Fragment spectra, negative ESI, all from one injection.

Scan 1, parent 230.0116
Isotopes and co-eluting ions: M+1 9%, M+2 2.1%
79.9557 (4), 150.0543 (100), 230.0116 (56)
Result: Best structure, with high confidence: Paracetamol sulfate, CC(=O)Nc1ccc(OS(=O)(=O)O)cc1 (C8H9NO5S, [M-H]-). (p = 0.96). It comes off at 110 s. Energy setting: 30.
Assigned peaks: 150.0543: C8H8NO2- (piece *Oc1ccc(NC(C)=O)cc1) | 230.0116: C8H8NO5S- (precursor)
Chance of each structure for C8H9NO5S [M-H]-: Paracetamol sulfate, CC(=O)Nc1ccc(OS(=O)(=O)O)cc1 0.96 | not listed 0.04

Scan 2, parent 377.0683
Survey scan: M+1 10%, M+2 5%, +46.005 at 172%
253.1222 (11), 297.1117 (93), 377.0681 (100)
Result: Ion C18H17O7S-, likely [M-H]- of C18H18O7S; structure open. (p = 0.99). It comes off at 104 s. Energy setting: 30.
Assigned peaks: 253.1222: C17H17O2- | 297.1117: C18H17O4- | 377.0681: C18H17O7S- (precursor)
Chance of each structure for C18H18O7S [M-H]-: Enterolactone 3''-sulfate, O=C1OCC(Cc2cccc(OS(=O)(=O)O)c2)C1Cc1cccc(O)c1 0.27 | Enterolactone 3'-sulfate, O=C1OCC(Cc2cccc(O)c2)C1Cc1cccc(OS(=O)(=O)O)c1 0.27 | not listed 0.46

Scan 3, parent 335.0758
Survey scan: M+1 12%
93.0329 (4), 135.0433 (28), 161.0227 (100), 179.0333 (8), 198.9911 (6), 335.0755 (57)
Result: Best ion formula, uncertain: C16H15O8-. Likely class: Cinnamic acids and derivatives. (p = 0.87). It comes off at 101 s. Energy setting: 30.
Assigned peaks: 93.0329: C6H5O- | 135.0433: C8H7O2- | 161.0227: C9H5O3- | 179.0333: C9H7O4- | 335.0755: C16H15O8- (precursor)

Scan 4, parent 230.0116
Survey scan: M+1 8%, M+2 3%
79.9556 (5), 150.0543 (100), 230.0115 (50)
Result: Ion C8H8NO5S-, likely [M-H]- of C8H9NO5S; structure open. (p = 0.97). It comes off at 107 s. Energy setting: 30.
Assigned peaks: 150.0543: C8H8NO2- | 230.0115: C8H8NO5S- (precursor)
Chance of each structure for C8H9NO5S [M-H]-: Paracetamol sulfate, CC(=O)Nc1ccc(OS(=O)(=O)O)cc1 0.14 | Benzeneacetamide-4-O-sulphate, NC(=O)Cc1ccc(OS(=O)(=O)O)cc1 0.04 | not listed 0.82

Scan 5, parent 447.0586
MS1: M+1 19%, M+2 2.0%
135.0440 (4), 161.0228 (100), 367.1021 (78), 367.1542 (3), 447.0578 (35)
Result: Ion C17H19O12S-, likely [M-H]- of C17H20O12S; structure open. (p = 0.99). It comes off at 113 s. Energy setting: 30.
Assigned peaks: 135.0440: C8H7O2- | 161.0228: C9H5O3- | 447.0578: C17H19O12S- (precursor)

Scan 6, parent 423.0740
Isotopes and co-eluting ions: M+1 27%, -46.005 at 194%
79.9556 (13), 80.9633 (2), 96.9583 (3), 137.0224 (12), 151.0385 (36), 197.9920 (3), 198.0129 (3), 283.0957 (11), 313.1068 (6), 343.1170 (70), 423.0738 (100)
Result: Composition C19H19O9S-; not identified further. (p = 0.99). It comes off at 105 s. Energy setting: 30.
Assigned peaks: 96.9583: HO4S- | 137.0224: C7H5O3- | 151.0385: C8H7O3- | 283.0957: C17H15O4- | 313.1068: C18H17O5- | 343.1170: C19H19O6- | 423.0738: C19H19O9S- (precursor)

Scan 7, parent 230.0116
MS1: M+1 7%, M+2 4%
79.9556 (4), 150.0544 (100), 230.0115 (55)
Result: Best structure, with high confidence: Paracetamol sulfate, CC(=O)Nc1ccc(OS(=O)(=O)O)cc1 (C8H9NO5S, [M-H]-). (p = 0.96). It comes off at 114 s. Energy setting: 30.
Assigned peaks: 150.0544: C8H8NO2- (piece *Oc1ccc(NC(C)=O)cc1) | 230.0115: C8H8NO5S- (precursor)
Chance of each structure for C8H9NO5S [M-H]-: Paracetamol sulfate, CC(=O)Nc1ccc(OS(=O)(=O)O)cc1 0.96 | not listed 0.04

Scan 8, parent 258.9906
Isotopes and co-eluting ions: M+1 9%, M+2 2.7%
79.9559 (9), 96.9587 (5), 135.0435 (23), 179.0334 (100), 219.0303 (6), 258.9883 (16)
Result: Ion C9H7O7S-, likely [M-H]- of C9H8O7S; structure open. (p = 0.99). It comes off at 109 s. Energy setting: 30.
Assigned peaks: 96.9587: HO4S- | 135.0435: C8H7O2- | 179.0334: C9H7O4- | 258.9883: C9H7O7S- (precursor)

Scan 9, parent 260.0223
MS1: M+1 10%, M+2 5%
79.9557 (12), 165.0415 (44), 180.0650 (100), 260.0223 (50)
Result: Ion C9H10NO6S-, likely [M-H]- of C9H11NO6S; structure open. (p = 1.00). It comes off at 110 s. Energy setting: 30.
Assigned peaks: 165.0415: C8H7NO3-• | 180.0650: C9H10NO3- | 260.0223: C9H10NO6S- (precursor)
Chance of each structure for C9H11NO6S [M-H]-: (4-acetamido-2-methoxyphenyl) hydrogen sulfate, COc1cc(NC(C)=O)ccc1OS(=O)(=O)O 0.33 | not listed 0.67

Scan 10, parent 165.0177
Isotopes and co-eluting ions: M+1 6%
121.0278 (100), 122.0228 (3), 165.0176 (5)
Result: Ion C8H5O4-, likely [M-H]- of C8H6O4; structure open. (p = 0.96). It comes off at 108 s. Energy setting: 30.
Assigned peaks: 121.0278: C7H5O2- | 165.0176: C8H5O4- (precursor)

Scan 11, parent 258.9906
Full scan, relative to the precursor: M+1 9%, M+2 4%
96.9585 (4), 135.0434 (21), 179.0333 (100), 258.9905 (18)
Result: Ion C9H7O7S-, likely [M-H]- of C9H8O7S; structure open. (p = 1.00). It comes off at 106 s. Energy setting: 30.
Assigned peaks: 96.9585: HO4S- | 135.0434: C8H7O2- | 179.0333: C9H7O4- | 258.9905: C9H7O7S- (precursor)

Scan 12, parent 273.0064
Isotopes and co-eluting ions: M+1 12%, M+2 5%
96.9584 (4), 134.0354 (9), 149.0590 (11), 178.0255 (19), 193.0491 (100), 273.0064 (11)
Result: Ion C10H9O7S-, likely [M-H]- of C10H10O7S; structure open. Likely class: Cinnamic acids and derivatives. (p = 1.00). It comes off at 112 s. Energy setting: 30.
Assigned peaks: 96.9584: HO4S- | 149.0590: C9H9O2- | 178.0255: C9H6O4-• | 193.0491: C10H9O4- | 273.0064: C10H9O7S- (precursor)
Chance of each structure for C10H10O7S [M-H]-: ferulic acid 4-sulfate, COc1cc(C=CC(=O)O)ccc1OS(=O)(=O)O 0.48 | Isoferulic acid 3-sulfate, COc1ccc(C=CC(=O)O)cc1OS(=O)(=O)O 0.09 | not listed 0.43

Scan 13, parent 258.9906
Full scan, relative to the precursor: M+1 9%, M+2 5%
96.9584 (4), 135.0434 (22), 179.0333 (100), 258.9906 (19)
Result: Ion C9H7O7S-, likely [M-H]- of C9H8O7S; structure open. (p = 1.00). It comes off at 103 s. Energy setting: 30.
Assigned peaks: 96.9584: HO4S- | 135.0434: C8H7O2- | 179.0333: C9H7O4- | 258.9906: C9H7O7S- (precursor)

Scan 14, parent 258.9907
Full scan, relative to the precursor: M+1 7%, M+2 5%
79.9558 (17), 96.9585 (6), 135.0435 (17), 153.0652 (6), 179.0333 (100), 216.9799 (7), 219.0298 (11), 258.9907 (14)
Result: Ion C9H7O7S-, likely [M-H]- of C9H8O7S; structure open. (p = 0.96). It comes off at 113 s. Energy setting: 30.
Assigned peaks: 96.9585: HO4S- | 135.0435: C8H7O2- | 179.0333: C9H7O4- | 216.9799: C7H5O6S- | 258.9907: C9H7O7S- (precursor)

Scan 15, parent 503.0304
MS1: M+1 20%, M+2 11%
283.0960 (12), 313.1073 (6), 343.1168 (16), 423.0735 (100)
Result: Ion C19H19O12S2-, likely [M-H]- of C19H20O12S2; structure open. (p = 0.98). It comes off at 104 s. Energy setting: 30.
Assigned peaks: 283.0960: C17H15O4- | 423.0735: C19H19O9S-
Chance of each structure for C19H20O12S2 [M-H]-: COc1cc(C2OCC3C(c4ccc(OS(=O)(=O)O)c(O)c4)OCC23)ccc1OS(=O)(=O)O (in silico) 0.07 | COc1cc(C2OCC3C(c4ccc(O)c(OS(=O)(=O)O)c4)OCC23)ccc1OS(=O)(=O)O (in silico) 0.06 | COc1cc(C2OCC3C(c4ccc(OS(=O)(=O)O)c(OS(=O)(=O)O)c4)OCC23)ccc1O (in silico) 0.03 | not listed 0.84

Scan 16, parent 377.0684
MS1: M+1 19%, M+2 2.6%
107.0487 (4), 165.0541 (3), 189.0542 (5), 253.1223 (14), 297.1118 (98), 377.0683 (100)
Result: Ion C18H17O7S-, likely [M-H]- of C18H18O7S; structure open. (p = 0.99). It comes off at 107 s. Energy setting: 30.
Assigned peaks: 189.0542: C11H9O3- | 253.1223: C17H17O2- | 297.1118: C18H17O4- | 377.0683: C18H17O7S- (precursor)
Chance of each structure for C18H18O7S [M-H]-: Enterolactone 3''-sulfate, O=C1OCC(Cc2cccc(OS(=O)(=O)O)c2)C1Cc1cccc(O)c1 0.27 | Enterolactone 3'-sulfate, O=C1OCC(Cc2cccc(O)c2)C1Cc1cccc(OS(=O)(=O)O)c1 0.27 | not listed 0.46

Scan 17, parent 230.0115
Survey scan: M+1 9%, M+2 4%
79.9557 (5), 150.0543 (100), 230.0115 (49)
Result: Best structure, with high confidence: Paracetamol sulfate, CC(=O)Nc1ccc(OS(=O)(=O)O)cc1 (C8H9NO5S, [M-H]-). (p = 0.96). It comes off at 102 s. Energy setting: 30.
Assigned peaks: 150.0543: C8H8NO2- (piece *Oc1ccc(NC(C)=O)cc1) | 230.0115: C8H8NO5S- (precursor)
Chance of each structure for C8H9NO5S [M-H]-: Paracetamol sulfate, CC(=O)Nc1ccc(OS(=O)(=O)O)cc1 0.96 | not listed 0.04

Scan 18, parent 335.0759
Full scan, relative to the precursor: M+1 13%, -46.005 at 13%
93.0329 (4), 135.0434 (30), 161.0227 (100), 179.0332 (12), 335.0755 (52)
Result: Best ion formula, uncertain: C16H15O8-. Likely class: Cinnamic acids and derivatives. (p = 0.87). It comes off at 105 s. Energy setting: 30.
Assigned peaks: 93.0329: C6H5O- | 135.0434: C8H7O2- | 161.0227: C9H5O3- | 179.0332: C9H7O4- | 335.0755: C16H15O8- (precursor)

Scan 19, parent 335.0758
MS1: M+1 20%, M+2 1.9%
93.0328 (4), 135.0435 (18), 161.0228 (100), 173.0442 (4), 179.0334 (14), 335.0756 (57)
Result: Ion C16H15O8-, likely [M-H]- of C16H16O8; structure open. Likely class: Cinnamic acids and derivatives. (p = 0.87). It comes off at 108 s. Energy setting: 30.
Assigned peaks: 135.0435: C8H7O2- | 161.0228: C9H5O3- | 173.0442: C7H9O5- | 179.0334: C9H7O4- | 335.0756: C16H15O8- (precursor)
Chance of each structure for C16H16O8 [M-H]-: 3-Caffeoylquinic acid lactone, O=C(C=Cc1ccc(O)c(O)c1)OC1CC2(O)CC(OC2=O)C1O 0.10 | 4-Caffeoyl-1,5-quinide, O=C(C=Cc1ccc(O)c(O)c1)OC1C(O)CC2(O)CC1OC2=O 0.09 | 4-o-caffeoylshikimic acid, O=C(C=Cc1ccc(O)c(O)c1)OC1C(O)C=C(C(=O)O)CC1O 0.04 | Dactylifric acid, O=C(C=Cc1ccc(O)c(O)c1)OC1C=C(C(=O)O)CC(O)C1O 0.04 | O=C(C=Cc1ccc(O)c(O)c1)OC1CC2(O)CC(O)C1OC2=O 0.03 | not listed 0.70

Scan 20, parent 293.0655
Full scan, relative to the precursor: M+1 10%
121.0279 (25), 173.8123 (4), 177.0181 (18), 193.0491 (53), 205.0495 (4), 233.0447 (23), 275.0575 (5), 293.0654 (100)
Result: Composition C14H13O7-; not identified further. (p = 0.96). It comes off at 111 s. Energy setting: 30.
Assigned peaks: 121.0279: C7H5O2- | 177.0181: C9H5O4- | 193.0491: C10H9O4- | 205.0495: C11H9O4- | 293.0654: C14H13O7- (precursor)

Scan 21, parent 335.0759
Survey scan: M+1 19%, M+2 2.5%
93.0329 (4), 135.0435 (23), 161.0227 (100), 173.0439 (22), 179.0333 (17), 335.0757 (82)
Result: Best ion formula, uncertain: C16H15O8-. Likely class: Cinnamic acids and derivatives. (p = 0.87). It comes off at 114 s. Energy setting: 30.
Assigned peaks: 93.0329: C6H5O- | 135.0435: C8H7O2- | 161.0227: C9H5O3- | 173.0439: C7H9O5- | 179.0333: C9H7O4- | 335.0757: C16H15O8- (precursor)

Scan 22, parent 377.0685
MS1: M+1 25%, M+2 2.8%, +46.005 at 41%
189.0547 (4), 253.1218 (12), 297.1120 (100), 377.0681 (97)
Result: Ion C18H17O7S-, likely [M-H]- of C18H18O7S; structure open. (p = 0.99). It comes off at 111 s. Energy setting: 30.
Assigned peaks: 189.0547: C11H9O3- | 253.1218: C17H17O2- | 297.1120: C18H17O4- | 377.0681: C18H17O7S- (precursor)
Chance of each structure for C18H18O7S [M-H]-: Enterolactone 3''-sulfate, O=C1OCC(Cc2cccc(OS(=O)(=O)O)c2)C1Cc1cccc(O)c1 0.27 | Enterolactone 3'-sulfate, O=C1OCC(Cc2cccc(O)c2)C1Cc1cccc(OS(=O)(=O)O)c1 0.27 | not listed 0.46

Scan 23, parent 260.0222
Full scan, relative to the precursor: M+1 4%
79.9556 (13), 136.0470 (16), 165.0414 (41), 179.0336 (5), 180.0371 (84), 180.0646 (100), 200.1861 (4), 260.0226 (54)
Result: Ion C9H10NO6S-, likely [M-H]- of C9H11NO6S; structure open. (p = 0.95). It comes off at 106 s. Energy setting: 30.
Assigned peaks: 165.0414: C8H7NO3-• | 179.0336: C9H7O4- | 180.0646: C9H10NO3- | 260.0226: C9H10NO6S- (precursor)
Chance of each structure for C9H11NO6S [M-H]-: tyrosine O-sulfate, NC(Cc1ccc(OS(=O)(=O)O)cc1)C(=O)O 0.13 | (4-acetamido-2-methoxyphenyl) hydrogen sulfate, COc1cc(NC(C)=O)ccc1OS(=O)(=O)O 0.13 | not listed 0.74

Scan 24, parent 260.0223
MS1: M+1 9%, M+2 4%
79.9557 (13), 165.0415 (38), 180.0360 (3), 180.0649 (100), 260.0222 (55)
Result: Ion C9H10NO6S-, likely [M-H]- of C9H11NO6S; structure open. (p = 1.00). It comes off at 113 s. Energy setting: 30.
Assigned peaks: 165.0415: C8H7NO3-• | 180.0649: C9H10NO3- | 260.0222: C9H10NO6S- (precursor)
Chance of each structure for C9H11NO6S [M-H]-: (4-acetamido-2-methoxyphenyl) hydrogen sulfate, COc1cc(NC(C)=O)ccc1OS(=O)(=O)O 0.33 | not listed 0.67

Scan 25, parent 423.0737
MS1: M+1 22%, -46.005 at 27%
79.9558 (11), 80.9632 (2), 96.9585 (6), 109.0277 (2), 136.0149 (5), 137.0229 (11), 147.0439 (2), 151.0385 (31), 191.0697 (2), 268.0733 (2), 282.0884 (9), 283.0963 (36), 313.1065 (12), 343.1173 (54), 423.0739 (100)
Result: Composition C19H19O9S-; not identified further. (p = 0.99). It comes off at 102 s. Energy setting: 30.
Assigned peaks: 96.9585: HO4S- | 137.0229: C7H5O3- | 151.0385: C8H7O3- | 282.0884: C17H14O4-• | 283.0963: C17H15O4- | 313.1065: C18H17O5- | 343.1173: C19H19O6- | 423.0739: C19H19O9S- (precursor)

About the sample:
Species: Homo sapiens
Mass spectrometer: Thermo Q Exactive Plus Orbitrap
This injection: time: time point 10; method: HILIC, negative mode; material: jejunum lumen supernatant; factor: Time point 10
Title: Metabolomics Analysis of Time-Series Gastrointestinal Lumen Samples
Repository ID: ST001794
